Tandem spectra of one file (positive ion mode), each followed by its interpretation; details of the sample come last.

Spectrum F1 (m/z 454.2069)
DOMINANT (above 40% of base peak): 405.1546 [C21H25O8+ (CH7NO lost)] 359.1488 [C20H23O6+ (C2H9NO3 lost)] 313.0706 345.0968 387.1427 327.1229 [C19H19O5+ (C3H13NO4 lost)] 377.1595 [C20H25O7+ (C2H7NO2 lost)] 299.1277 387.1817 317.1020 345.1337 [C19H21O6+ (C3H11NO3 lost)] 419.1690 359.1865 [C21H27O5+ (CH5NO4 lost)] 437.1770 327.1598 [C20H23O4+ (C2H9NO5 lost)] 285.1123 313.1437 [C19H21O4+ (C3H11NO5 lost)] 419.2088
Call: Likely formula C22H28O9 ([M+NH4]+, ion C22H32NO9+). (p = 0.91). RT = 468 s

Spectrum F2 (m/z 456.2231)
DOMINANT (above 40% of base peak): 407.1708 [C21H27O8+ (CH7NO lost)] 329.1386 [C19H21O5+ (C3H13NO4 lost)] 389.1598 [C21H25O7+ (CH9NO2 lost)] 361.1651 [C20H25O6+ (C2H9NO3 lost)] 347.1494 [C19H23O6+ (C3H11NO3 lost)] 301.1437 231.1019 [C14H15O3+] 421.1853 [C22H29O8+ (H2O + NH3 lost)] 379.1382 [C19H23O8+ (C3H11NO lost)] 375.1440 [C20H23O7+ (C2H11NO2 lost)] 361.1271 269.1173 287.1279 357.1335 [C20H21O6+ (C2H13NO3 lost)] 315.1226 379.1766 [C20H27O7+ (C2H7NO2 lost)] 283.1330 343.1542 [C20H23O5+ (C2H11NO4 lost)]
Call: Likely formula C22H30O9 ([M+NH4]+, ion C22H34NO9+). (p = 1.00). RT = 471 s

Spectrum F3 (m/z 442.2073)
INTERMEDIATE (10-40%): 227.1072 [C15H15O2+] 315.1591 [C19H23O4+ (C2H9NO5 lost)] 301.1070 305.1385 [C17H21O5+ (C4H11NO4 lost)] 407.1691 329.1382 [C19H21O5+ (C2H11NO4 lost)] | DOMINANT (above 40% of base peak): 393.1543 [C20H25O8+ (CH7NO lost)] 347.1488 [C19H23O6+ (C2H9NO3 lost)] 315.1227 [C18H19O5+ (C3H13NO4 lost)] 375.1431 333.1333 [C18H21O6+ (C3H11NO3 lost)] 287.1278 365.1599 [C19H25O7+ (C2H7NO2 lost)] 273.1123 361.1278 [C19H21O7+ (C2H11NO2 lost)] 255.1017 375.1817 425.1797
Call: Likely formula C21H28O9 ([M+NH4]+, ion C21H32NO9+). (p = 1.00). RT = 472 s

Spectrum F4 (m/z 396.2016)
INTERMEDIATE (10-40%): 287.1278 [C17H19O4+ (C3H11NO3 lost)] | DOMINANT (above 40% of base peak): 276.1597 [C16H22NO3+ (C4H8O4 lost)] 95.0856 [C7H11+] 336.1814 [C18H26NO5+ (C2H4O2 lost)] 262.1440 [C15H20NO3+ (C5H10O4 lost)] 347.1491 [C19H23O6+ (CH7NO lost)] 379.1751 [C20H27O7+ (NH3 lost)] 145.1013 [C11H13+] 201.0912 [C13H13O2+ (C7H17NO5 lost)] 301.1437 [C18H21O4+ (C2H9NO3 lost)] 361.1646 [C20H25O6+ (H2O + NH3 lost)] 217.1225 [C14H17O2+ (C6H13NO5 lost)] 319.1542 [C18H23O5+ (C2H7NO2 lost)] 157.1014 [C12H13+] 329.1384 [C19H21O5+ (CH9NO2 lost)] 245.1175 [C15H17O3+ (C5H13NO4 lost)] 173.0962 [C12H13O+] 294.1703 [C16H24NO4+ (C4H6O3 lost)]
Call: The ion is C20H30NO7+. (p = 0.99). RT = 472 s

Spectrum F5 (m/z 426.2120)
INTERMEDIATE (10-40%): 391.1759 [C21H27O7+ (H2O + NH3 lost)] 299.1284 [C18H19O4+ (C3H13NO4 lost)] 271.1334 317.1392 [C18H21O5+ (C3H11NO3 lost)] 409.1869 [C21H29O8+ (NH3 lost)] 349.1657 [C19H25O6+ (C2H7NO2 lost)] 285.1489 [C18H21O3+ (C3H11NO5 lost)] 313.1442 [C19H21O4+ (C2H11NO4 lost)] 303.1599 [C18H23O4+ (C3H9NO4 lost)] 257.1176 345.1339 [C19H21O6+ (C2H11NO2 lost)] 289.1438 [C17H21O4+ (C4H11NO4 lost)] 243.1385 [C16H19O2+ (C5H13NO6 lost)] 363.1812 [C20H27O6+ (CH5NO2 lost)] | DOMINANT (above 40% of base peak): 101.0598 [C5H9O2+] 377.1606 [C20H25O7+ (CH7NO lost)] 331.1547 [C19H23O5+ (C2H9NO3 lost)] 359.1496 [C20H23O6+ (CH9NO2 lost)]
Call: Likely formula C21H28O8 ([M+NH4]+, ion C21H32NO8+). (p = 0.95). RT = 473 s

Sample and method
Source given for the study: Ocean Environmental Samples
MS platform: Q Exactive
Setting: ocean, CCE P2107 cruise
Method: Q Exactive
Title: 220420 CCEP2107JA EnvMetabOrbi
